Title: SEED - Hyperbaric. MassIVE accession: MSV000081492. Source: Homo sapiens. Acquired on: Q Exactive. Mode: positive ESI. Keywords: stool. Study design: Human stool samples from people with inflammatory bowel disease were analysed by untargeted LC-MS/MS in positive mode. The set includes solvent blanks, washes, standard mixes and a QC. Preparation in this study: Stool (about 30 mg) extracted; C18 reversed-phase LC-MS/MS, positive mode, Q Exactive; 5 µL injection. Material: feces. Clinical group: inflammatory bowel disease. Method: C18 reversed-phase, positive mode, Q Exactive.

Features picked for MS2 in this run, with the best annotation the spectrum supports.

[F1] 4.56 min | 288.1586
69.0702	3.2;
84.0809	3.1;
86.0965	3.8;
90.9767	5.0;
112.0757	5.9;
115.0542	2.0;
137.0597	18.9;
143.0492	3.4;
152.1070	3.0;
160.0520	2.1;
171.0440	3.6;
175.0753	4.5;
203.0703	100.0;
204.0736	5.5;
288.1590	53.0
Composition C17H22NO3+; not identified further. Likely class: Phenols.
Peak formulas, by exact mass: 112.0757 C6H10NO+ (loss of C11H12O2); 137.0597 C8H9O2+ (loss of C9H13NO); 175.0753 C11H11O2+ (loss of C6H11NO); 203.0703 C12H11O3+ (loss of C5H11N); 288.1590 C17H22NO3+ precursor

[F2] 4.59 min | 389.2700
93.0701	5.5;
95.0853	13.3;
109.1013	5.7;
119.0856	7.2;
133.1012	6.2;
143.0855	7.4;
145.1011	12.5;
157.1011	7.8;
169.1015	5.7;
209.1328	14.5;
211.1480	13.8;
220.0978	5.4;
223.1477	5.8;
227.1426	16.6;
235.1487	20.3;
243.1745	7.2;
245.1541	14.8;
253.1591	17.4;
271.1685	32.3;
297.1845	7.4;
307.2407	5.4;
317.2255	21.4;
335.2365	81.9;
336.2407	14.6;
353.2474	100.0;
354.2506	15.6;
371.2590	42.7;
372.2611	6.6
Composition C24H37O4+; not identified further. Likely class: Steroids and steroid derivatives.
Peak formulas, by exact mass: 93.0701 C7H9+; 95.0853 C7H11+; 109.1013 C8H13+; 119.0856 C9H11+; 133.1012 C10H13+; 143.0855 C11H11+; 145.1011 C11H13+; 157.1011 C12H13+; 169.1015 C13H13+; 209.1328 C16H17+ (loss of C8H20O4); 211.1480 C16H19+ (loss of C8H18O4); 227.1426 C16H19O+ (loss of C8H18O3); 243.1745 C17H23O+ (loss of C7H14O3); 245.1541 C16H21O2+ (loss of C8H16O2); 271.1685 C18H23O2+ (loss of C6H14O2); 317.2255 C24H29+ (loss of H8O4); 335.2365 C24H31O+ (loss of 3 H2O); 353.2474 C24H33O2+ (loss of 2 H2O); 371.2590 C24H35O3+ (loss of H2O)

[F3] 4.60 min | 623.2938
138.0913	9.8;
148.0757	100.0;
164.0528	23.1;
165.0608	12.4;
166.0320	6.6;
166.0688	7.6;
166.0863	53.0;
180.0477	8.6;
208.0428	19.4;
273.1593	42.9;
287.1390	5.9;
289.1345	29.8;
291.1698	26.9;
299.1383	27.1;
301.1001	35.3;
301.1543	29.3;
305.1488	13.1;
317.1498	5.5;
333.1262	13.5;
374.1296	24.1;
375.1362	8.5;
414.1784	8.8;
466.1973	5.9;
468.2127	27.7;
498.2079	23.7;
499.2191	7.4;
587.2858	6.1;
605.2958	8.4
Not annotated.

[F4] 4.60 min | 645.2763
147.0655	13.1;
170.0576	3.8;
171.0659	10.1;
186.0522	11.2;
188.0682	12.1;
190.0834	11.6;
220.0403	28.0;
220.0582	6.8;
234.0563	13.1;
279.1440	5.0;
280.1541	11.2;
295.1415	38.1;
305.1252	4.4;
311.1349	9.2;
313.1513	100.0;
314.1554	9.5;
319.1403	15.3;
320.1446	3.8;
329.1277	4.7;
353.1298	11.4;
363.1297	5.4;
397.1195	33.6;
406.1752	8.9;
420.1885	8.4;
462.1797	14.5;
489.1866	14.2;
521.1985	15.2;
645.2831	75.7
Not annotated.

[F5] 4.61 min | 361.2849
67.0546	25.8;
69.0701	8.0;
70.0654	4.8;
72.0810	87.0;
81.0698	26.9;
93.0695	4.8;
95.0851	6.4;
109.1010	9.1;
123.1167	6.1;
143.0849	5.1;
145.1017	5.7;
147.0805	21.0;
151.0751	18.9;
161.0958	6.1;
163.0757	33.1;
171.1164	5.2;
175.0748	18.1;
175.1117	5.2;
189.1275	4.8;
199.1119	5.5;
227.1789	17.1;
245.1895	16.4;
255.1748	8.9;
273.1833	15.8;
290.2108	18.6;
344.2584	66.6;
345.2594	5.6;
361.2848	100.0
Composition C22H37N2O2+; not identified further.
Peak formulas, by exact mass: 67.0546 C5H7+; 69.0701 C5H9+; 70.0654 C4H8N+; 72.0810 C4H10N+; 81.0698 C6H9+; 93.0695 C7H9+; 95.0851 C7H11+; 109.1010 C8H13+; 123.1167 C9H15+; 143.0849 C11H11+; 145.1017 C11H13+; 147.0805 C10H11O+; 151.0751 C9H11O2+; 161.0958 C11H13O+; 163.0757 C10H11O2+ (loss of C12H26N2); 171.1164 C13H15+ (loss of C9H22N2O2); 175.0748 C11H11O2+ (loss of C11H26N2); 175.1117 C12H15O+ (loss of C10H22N2O); 189.1275 C13H17O+ (loss of C9H20N2O); 227.1789 C17H23+ (loss of C5H14N2O2); 245.1895 C17H25O+ (loss of C5H12N2O); 290.2108 C18H28NO2+ (loss of C4H9N); 344.2584 C22H34NO2+ (loss of NH3); 361.2848 C22H37N2O2+ precursor

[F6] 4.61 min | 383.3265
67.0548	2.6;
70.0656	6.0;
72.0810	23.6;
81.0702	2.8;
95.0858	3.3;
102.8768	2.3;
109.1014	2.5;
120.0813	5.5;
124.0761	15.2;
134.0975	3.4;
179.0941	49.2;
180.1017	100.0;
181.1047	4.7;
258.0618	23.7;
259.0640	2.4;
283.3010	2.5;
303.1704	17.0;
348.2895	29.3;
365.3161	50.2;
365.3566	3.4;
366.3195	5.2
Tentative composition C22H43N2O3+.
Peak formulas, by exact mass: 70.0656 C4H8N+; 72.0810 C4H10N+; 120.0813 C8H10N+; 124.0761 C7H10NO+; 179.0941 C10H13NO2+•; 180.1017 C10H14NO2+; 348.2895 C22H38NO2+ (loss of H2O + NH3); 365.3161 C22H41N2O2+ (loss of H2O)

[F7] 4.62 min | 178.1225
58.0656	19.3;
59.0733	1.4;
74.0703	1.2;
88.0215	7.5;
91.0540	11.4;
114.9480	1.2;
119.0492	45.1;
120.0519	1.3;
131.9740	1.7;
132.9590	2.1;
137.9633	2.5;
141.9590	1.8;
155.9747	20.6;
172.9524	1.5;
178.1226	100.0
Composition C11H16NO+; not identified further.
Peak formulas, by exact mass: 58.0656 C3H8N+ (loss of C8H8O); 91.0540 C7H7+ (loss of C4H9NO); 119.0492 C8H7O+ (loss of C3H9N); 178.1226 C11H16NO+ precursor
Candidates for C11H16NO [M]+, with the chance of each: trimethyl(phenacyl)azanium, C[N+](C)(C)CC(=O)c1ccccc1 23%; (3-formylphenyl)methyl-trimethylazanium, C[N+](C)(C)Cc1cccc(C=O)c1 18%; (2-formylphenyl)methyl-trimethylazanium, C[N+](C)(C)Cc1ccccc1C=O 17%; (4-formylphenyl)methyl-trimethylazanium, C[N+](C)(C)Cc1ccc(C=O)cc1 4%; none of these 38%

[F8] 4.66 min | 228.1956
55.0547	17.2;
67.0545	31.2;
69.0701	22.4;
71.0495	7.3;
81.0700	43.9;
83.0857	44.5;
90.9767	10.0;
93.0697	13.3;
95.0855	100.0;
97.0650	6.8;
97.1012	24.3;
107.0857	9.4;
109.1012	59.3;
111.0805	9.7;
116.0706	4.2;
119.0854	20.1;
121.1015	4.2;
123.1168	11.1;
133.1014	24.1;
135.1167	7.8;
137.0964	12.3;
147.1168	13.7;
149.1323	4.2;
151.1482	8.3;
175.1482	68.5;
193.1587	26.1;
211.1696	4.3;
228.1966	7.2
Composition C13H26NO2+; not identified further. Likely class: Fatty Acyls.
Peak formulas, by exact mass: 55.0547 C4H7+ (loss of C9H19NO2); 67.0545 C5H7+ (loss of C8H19NO2); 69.0701 C5H9+ (loss of C8H17NO2); 71.0495 C4H7O+ (loss of C9H19NO); 81.0700 C6H9+ (loss of C7H17NO2); 83.0857 C6H11+ (loss of C7H15NO2); 93.0697 C7H9+ (loss of C6H17NO2); 95.0855 C7H11+ (loss of C6H15NO2); 97.0650 C6H9O+ (loss of C7H17NO); 97.1012 C7H13+ (loss of C6H13NO2); 107.0857 C8H11+ (loss of C5H15NO2); 109.1012 C8H13+ (loss of C5H13NO2); 111.0805 C7H11O+ (loss of C6H15NO); 116.0706 C5H10NO2+ (loss of C8H16); 119.0854 C9H11+ (loss of C4H15NO2); 121.1015 C9H13+ (loss of C4H13NO2); 123.1168 C9H15+ (loss of C4H11NO2); 133.1014 C10H13+ (loss of C3H13NO2); 135.1167 C10H15+ (loss of C3H11NO2); 147.1168 C11H15+ (loss of C2H11NO2); 149.1323 C11H17+ (loss of C2H9NO2); 151.1482 C11H19+ (loss of C2H7NO2); 175.1482 C13H19+ (loss of 2 H2O + NH3); 193.1587 C13H21O+ (loss of H2O + NH3); 211.1696 C13H23O2+ (loss of NH3); 228.1966 C13H26NO2+ precursor

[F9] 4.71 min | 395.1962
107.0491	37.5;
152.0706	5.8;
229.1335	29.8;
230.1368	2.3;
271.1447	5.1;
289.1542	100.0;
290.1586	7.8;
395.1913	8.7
Ion C23H27N2O4+, likely [M+H]+ of C23H26N2O4; structure open.
Peak formulas, by exact mass: 107.0491 C7H7O+; 152.0706 C8H10NO2+; 229.1335 C14H17N2O+ (loss of C9H10O3); 271.1447 C16H19N2O2+ (loss of C7H8O2); 289.1542 C16H21N2O3+ (loss of C7H6O)

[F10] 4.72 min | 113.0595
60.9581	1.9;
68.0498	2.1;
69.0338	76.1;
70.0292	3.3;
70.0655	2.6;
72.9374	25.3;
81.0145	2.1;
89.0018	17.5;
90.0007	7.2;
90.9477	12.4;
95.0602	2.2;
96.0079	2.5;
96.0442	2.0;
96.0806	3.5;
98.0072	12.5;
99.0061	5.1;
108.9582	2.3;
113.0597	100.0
Composition C6H9O2+; not identified further.
Peak formulas, by exact mass: 69.0338 C4H5O+ (loss of C2H4O); 113.0597 C6H9O2+ precursor
Candidates for C6H10O3 [M+H-H2O]+, with the chance of each: (Hydroxyethyl)methacrylate, C=C(C)C(=O)OCCO 41%; none of these 59%

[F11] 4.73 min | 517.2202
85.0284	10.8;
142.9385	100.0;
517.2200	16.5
No annotation.

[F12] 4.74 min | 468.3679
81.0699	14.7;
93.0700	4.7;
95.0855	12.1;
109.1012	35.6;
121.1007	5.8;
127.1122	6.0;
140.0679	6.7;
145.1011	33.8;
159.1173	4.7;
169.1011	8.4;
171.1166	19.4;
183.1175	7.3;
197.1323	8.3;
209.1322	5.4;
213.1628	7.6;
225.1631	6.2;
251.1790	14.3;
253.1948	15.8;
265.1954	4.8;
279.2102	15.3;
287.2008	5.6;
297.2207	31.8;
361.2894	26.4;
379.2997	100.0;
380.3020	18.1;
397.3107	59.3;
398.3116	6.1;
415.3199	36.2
Ion C27H50NO5+, likely [M+NH4]+ of C27H46O5; structure open. Likely class: Steroids and steroid derivatives.
Peak formulas, by exact mass: 81.0699 C6H9+; 93.0700 C7H9+; 95.0855 C7H11+; 109.1012 C8H13+; 121.1007 C9H13+; 127.1122 C8H15O+; 145.1011 C11H13+; 159.1173 C12H15+; 169.1011 C13H13+; 171.1166 C13H15+; 183.1175 C14H15+; 197.1323 C15H17+; 209.1322 C16H17+; 213.1628 C16H21+; 225.1631 C17H21+; 251.1790 C19H23+; 253.1948 C19H25+; 379.2997 C27H39O+ (loss of H11NO4); 397.3107 C27H41O2+ (loss of H9NO3); 415.3199 C27H43O3+ (loss of 2 H2O + NH3)

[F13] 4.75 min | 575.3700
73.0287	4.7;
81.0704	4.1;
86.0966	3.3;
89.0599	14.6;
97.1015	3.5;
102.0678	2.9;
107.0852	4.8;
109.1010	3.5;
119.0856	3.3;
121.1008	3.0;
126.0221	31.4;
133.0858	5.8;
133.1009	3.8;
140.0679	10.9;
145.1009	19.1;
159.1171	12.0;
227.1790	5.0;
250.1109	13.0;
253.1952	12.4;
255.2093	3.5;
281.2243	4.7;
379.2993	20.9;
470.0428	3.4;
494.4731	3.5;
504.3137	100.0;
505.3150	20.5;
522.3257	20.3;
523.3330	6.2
Ion C29H55N2O7S+, likely [M+NH4]+ of C29H51NO7S; structure open. Likely class: Steroids and steroid derivatives.
Peak formulas, by exact mass: 73.0287 C3H5O2+; 81.0704 C6H9+; 107.0852 C8H11+; 126.0221 C2H8NO3S+; 145.1009 C11H13+; 159.1171 C12H15+; 227.1790 C17H23+; 250.1109 C10H20NO4S+; 253.1952 C19H25+; 504.3137 C29H46NO4S+ (loss of H9NO3); 522.3257 C29H48NO5S+ (loss of 2 H2O + NH3)
Candidates for C29H51NO7S [M+NH4]+, with the chance of each: CC(CCCC(C)C1CCC2C3C(O)CC4CC(O)CCC4(C)C3CC(O)C12C)C(=O)NCCS(=O)(=O)O 48%; CC(CCCC(C)C1CCC2C3C(O)CC4CC(O)CC(O)C4(C)C3CCC12C)C(=O)NCCS(=O)(=O)O 4%; none of these 48%

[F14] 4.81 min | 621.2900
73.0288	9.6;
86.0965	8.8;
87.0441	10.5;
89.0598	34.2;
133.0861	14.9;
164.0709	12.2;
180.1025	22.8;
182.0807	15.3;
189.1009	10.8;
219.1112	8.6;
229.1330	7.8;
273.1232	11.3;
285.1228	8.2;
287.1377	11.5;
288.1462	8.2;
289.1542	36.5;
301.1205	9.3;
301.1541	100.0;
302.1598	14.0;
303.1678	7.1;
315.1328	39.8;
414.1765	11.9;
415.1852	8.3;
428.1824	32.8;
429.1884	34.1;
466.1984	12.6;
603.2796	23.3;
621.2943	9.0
Ion C33H41N4O8+, likely [M+H]+ of C33H40N4O8; structure open. Likely class: Tetrapyrroles and derivatives.
Peak formulas, by exact mass: 73.0288 C3H5O2+; 86.0965 C5H12N+; 87.0441 C4H7O2+; 164.0709 C9H10NO2+; 180.1025 C10H14NO2+; 182.0807 C9H12NO3+; 229.1330 C14H17N2O+; 273.1232 C15H17N2O3+; 285.1228 C16H17N2O3+; 289.1542 C16H21N2O3+; 301.1541 C17H21N2O3+; 315.1328 C17H19N2O4+; 415.1852 C22H27N2O6+; 428.1824 C22H26N3O6+ (loss of C11H15NO2); 429.1884 C22H27N3O6+•; 466.1984 C25H28N3O6+ (loss of C8H13NO2); 603.2796 C33H39N4O7+ (loss of H2O); 621.2943 C33H41N4O8+ precursor

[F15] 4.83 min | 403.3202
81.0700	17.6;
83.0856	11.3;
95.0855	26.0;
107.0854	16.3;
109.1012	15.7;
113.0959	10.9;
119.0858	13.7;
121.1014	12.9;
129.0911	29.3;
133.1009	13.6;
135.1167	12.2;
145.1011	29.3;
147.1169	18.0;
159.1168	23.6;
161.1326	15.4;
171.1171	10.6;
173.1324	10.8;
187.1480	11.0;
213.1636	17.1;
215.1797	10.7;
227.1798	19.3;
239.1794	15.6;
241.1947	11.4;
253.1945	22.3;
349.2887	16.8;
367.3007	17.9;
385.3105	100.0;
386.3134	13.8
Composition C26H43O3+; not identified further. Likely class: Steroids and steroid derivatives.
Peak formulas, by exact mass: 81.0700 C6H9+; 83.0856 C6H11+; 95.0855 C7H11+; 107.0854 C8H11+; 109.1012 C8H13+; 113.0959 C7H13O+; 119.0858 C9H11+; 121.1014 C9H13+; 129.0911 C7H13O2+; 133.1009 C10H13+; 135.1167 C10H15+; 145.1011 C11H13+; 147.1169 C11H15+; 159.1168 C12H15+; 161.1326 C12H17+; 171.1171 C13H15+; 173.1324 C13H17+; 187.1480 C14H19+; 213.1636 C16H21+ (loss of C10H22O3); 215.1797 C16H23+ (loss of C10H20O3); 227.1798 C17H23+ (loss of C9H20O3); 241.1947 C18H25+ (loss of C8H18O3); 349.2887 C26H37+ (loss of 3 H2O); 367.3007 C26H39O+ (loss of 2 H2O); 385.3105 C26H41O2+ (loss of H2O)

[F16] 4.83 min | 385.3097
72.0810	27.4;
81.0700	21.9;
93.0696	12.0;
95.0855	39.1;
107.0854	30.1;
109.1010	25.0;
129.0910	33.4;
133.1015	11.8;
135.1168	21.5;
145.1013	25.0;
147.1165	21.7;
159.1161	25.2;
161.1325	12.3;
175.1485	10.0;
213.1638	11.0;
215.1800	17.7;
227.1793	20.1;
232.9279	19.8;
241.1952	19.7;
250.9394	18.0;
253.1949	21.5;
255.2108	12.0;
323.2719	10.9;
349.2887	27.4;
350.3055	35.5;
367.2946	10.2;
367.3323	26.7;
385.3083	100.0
Composition C26H41O2+; not identified further.
Peak formulas, by exact mass: 81.0700 C6H9+; 93.0696 C7H9+; 95.0855 C7H11+; 107.0854 C8H11+; 109.1010 C8H13+; 129.0910 C7H13O2+; 133.1015 C10H13+; 135.1168 C10H15+; 145.1013 C11H13+; 147.1165 C11H15+; 159.1161 C12H15+; 161.1325 C12H17+; 175.1485 C13H19+; 213.1638 C16H21+ (loss of C10H20O2); 215.1800 C16H23+ (loss of C10H18O2); 227.1793 C17H23+ (loss of C9H18O2); 241.1952 C18H25+ (loss of C8H16O2); 253.1949 C19H25+ (loss of C7H16O2); 255.2108 C19H27+ (loss of C7H14O2); 349.2887 C26H37+ (loss of 2 H2O); 385.3083 C26H41O2+ precursor

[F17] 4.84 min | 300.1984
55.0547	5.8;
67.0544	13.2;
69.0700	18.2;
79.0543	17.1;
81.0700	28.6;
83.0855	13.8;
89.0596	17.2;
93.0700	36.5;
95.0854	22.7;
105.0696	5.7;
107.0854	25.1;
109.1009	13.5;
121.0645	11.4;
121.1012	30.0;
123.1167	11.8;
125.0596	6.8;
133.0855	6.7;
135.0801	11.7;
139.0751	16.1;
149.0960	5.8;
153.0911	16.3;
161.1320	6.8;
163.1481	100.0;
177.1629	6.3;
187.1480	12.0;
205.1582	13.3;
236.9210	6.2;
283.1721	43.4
Composition C16H30NO2S+; not identified further.
Peak formulas, by exact mass: 55.0547 C4H7+; 67.0544 C5H7+; 69.0700 C5H9+; 79.0543 C6H7+; 81.0700 C6H9+; 83.0855 C6H11+; 93.0700 C7H9+; 95.0854 C7H11+; 105.0696 C8H9+ (loss of C8H21NO2S); 107.0854 C8H11+ (loss of C8H19NO2S); 109.1009 C8H13+ (loss of C8H17NO2S); 121.0645 C8H9O+ (loss of C8H21NOS); 121.1012 C9H13+ (loss of C7H17NO2S); 123.1167 C9H15+ (loss of C7H15NO2S); 125.0596 C7H9O2+ (loss of C9H21NS); 135.0801 C9H11O+ (loss of C7H19NOS); 139.0751 C8H11O2+ (loss of C8H19NS); 149.0960 C10H13O+ (loss of C6H17NOS); 153.0911 C9H13O2+ (loss of C7H17NS); 161.1320 C12H17+ (loss of C4H13NO2S); 163.1481 C12H19+ (loss of C4H11NO2S); 177.1629 C13H21+ (loss of C3H9NO2S); 187.1480 C14H19+ (loss of C2H11NO2S); 205.1582 C14H21O+ (loss of C2H9NOS); 283.1721 C16H27O2S+ (loss of NH3)

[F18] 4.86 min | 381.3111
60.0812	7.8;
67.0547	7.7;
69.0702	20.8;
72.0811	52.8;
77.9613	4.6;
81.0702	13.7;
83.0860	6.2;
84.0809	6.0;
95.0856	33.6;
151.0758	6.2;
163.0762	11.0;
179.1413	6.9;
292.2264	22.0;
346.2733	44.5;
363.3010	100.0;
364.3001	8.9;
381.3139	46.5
Ion C22H41N2O3+, likely [M+H]+ of C22H40N2O3; structure open.
Peak formulas, by exact mass: 60.0812 C3H10N+; 67.0547 C5H7+; 69.0702 C5H9+; 72.0811 C4H10N+; 81.0702 C6H9+; 83.0860 C6H11+; 84.0809 C5H10N+; 95.0856 C7H11+; 151.0758 C9H11O2+; 163.0762 C10H11O2+; 292.2264 C18H30NO2+ (loss of C4H11NO); 346.2733 C22H36NO2+ (loss of H2O + NH3); 363.3010 C22H39N2O2+ (loss of H2O); 381.3139 C22H41N2O3+ precursor

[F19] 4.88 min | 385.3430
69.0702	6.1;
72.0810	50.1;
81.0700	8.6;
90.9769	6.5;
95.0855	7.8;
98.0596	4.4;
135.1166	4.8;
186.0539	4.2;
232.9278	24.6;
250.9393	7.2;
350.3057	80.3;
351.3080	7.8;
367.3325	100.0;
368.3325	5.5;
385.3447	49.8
Ion C22H45N2O3+, likely [M+H]+ of C22H44N2O3; structure open.
Peak formulas, by exact mass: 69.0702 C5H9+; 72.0810 C4H10N+; 81.0700 C6H9+; 95.0855 C7H11+; 98.0596 C5H8NO+; 135.1166 C10H15+; 350.3057 C22H40NO2+ (loss of H2O + NH3); 367.3325 C22H43N2O2+ (loss of H2O); 385.3447 C22H45N2O3+ precursor

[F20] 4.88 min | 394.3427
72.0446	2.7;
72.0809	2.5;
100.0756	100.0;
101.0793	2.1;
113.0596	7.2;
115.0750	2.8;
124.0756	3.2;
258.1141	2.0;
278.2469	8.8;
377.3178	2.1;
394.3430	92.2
Ion C23H44N3O2+, likely [M+H]+ of C23H43N3O2; structure open.
Peak formulas, by exact mass: 100.0756 C5H10NO+; 113.0596 C6H9O2+; 278.2469 C18H32NO+ (loss of C5H12N2O); 394.3430 C23H44N3O2+ precursor
Candidates for C23H43N3O2 [M+H]+, with the chance of each: CCCCCC=CCC=CCCCC(=O)NCCCCNCCCNC(C)=O (in silico) 15%; none of these 85%

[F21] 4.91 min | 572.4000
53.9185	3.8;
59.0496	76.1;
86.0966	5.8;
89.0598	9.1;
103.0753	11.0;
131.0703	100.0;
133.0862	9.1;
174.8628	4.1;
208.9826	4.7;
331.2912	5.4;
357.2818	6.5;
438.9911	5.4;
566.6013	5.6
Ion C27H58NO11+, likely [M+NH4]+ of C27H54O11; structure open.
Peak formulas, by exact mass: 59.0496 C3H7O+; 89.0598 C4H9O2+; 103.0753 C5H11O2+; 131.0703 C6H11O3+; 133.0862 C6H13O3+
Candidates for C27H54O11 [M+NH4]+, with the chance of each: CC(O)COC(C)COC(C)COC(C)COC(C)COC(C)COC(C)COC(C)COC(C)C(=O)O (in silico) 10%; CC(O)COC(C)COC(C)COC(C)C(=O)OC(C)COC(C)COC(C)COC(C)COC(C)CO 8%; CC(O)COC(C)COC(C)COC(C)COC(C)COC(C)COC(C)COC(C)COCCC(=O)O 7%; none of these 75%

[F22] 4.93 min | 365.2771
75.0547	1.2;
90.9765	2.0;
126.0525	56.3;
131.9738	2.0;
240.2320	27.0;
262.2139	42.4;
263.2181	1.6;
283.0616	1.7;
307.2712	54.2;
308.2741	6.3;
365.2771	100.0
[M+Na]+ of C19H38N2O3: Lauramidopropyl betaine, CCCCCCCCCCCC(=O)NCCC[N+](C)(C)CC(=O)[O-], or an isomer much like it. Likely class: Carboxylic acids and derivatives.
Peak formulas, by exact mass: 126.0525 C4H9NNaO2+; 240.2320 C15H30NO+ (loss of C4H8NNaO2); 262.2139 C15H29NNaO+ (loss of C4H9NO2); 307.2712 C17H36N2NaO+ (loss of C2H2O2); 365.2771 C19H38N2NaO3+ precursor
Candidates for C19H38N2O3 [M+Na]+, with the chance of each: Lauramidopropyl betaine, CCCCCCCCCCCC(=O)NCCC[N+](C)(C)CC(=O)[O-] 94%; none of these 6%
